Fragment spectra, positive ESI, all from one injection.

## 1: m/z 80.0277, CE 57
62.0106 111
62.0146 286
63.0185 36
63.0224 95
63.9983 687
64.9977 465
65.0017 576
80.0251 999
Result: Unassigned. tR 36 s.

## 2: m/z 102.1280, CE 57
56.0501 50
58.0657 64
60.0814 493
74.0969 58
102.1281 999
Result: Composition C6H16N+; not identified further. Likely class: Organonitrogen compounds. tR 37 s.
Peak assignments: 102.1281 C6H16N+ precursor; 74.0969 C4H12N+; 60.0814 C3H10N+; 58.0657 C3H8N+

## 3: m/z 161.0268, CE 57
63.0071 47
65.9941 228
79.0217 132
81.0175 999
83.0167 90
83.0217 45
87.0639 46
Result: Unknown. tR 37 s.

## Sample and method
MS platform: Thermo Q Exactive HF hybrid Orbitrap
Medium: Brain Heart Infusion
Run type: medium control
Dose: 20 µM
Material: bacterial growth medium
Treatment: Nalidixicacid
This injection: sample source: bacterial growth media
Study: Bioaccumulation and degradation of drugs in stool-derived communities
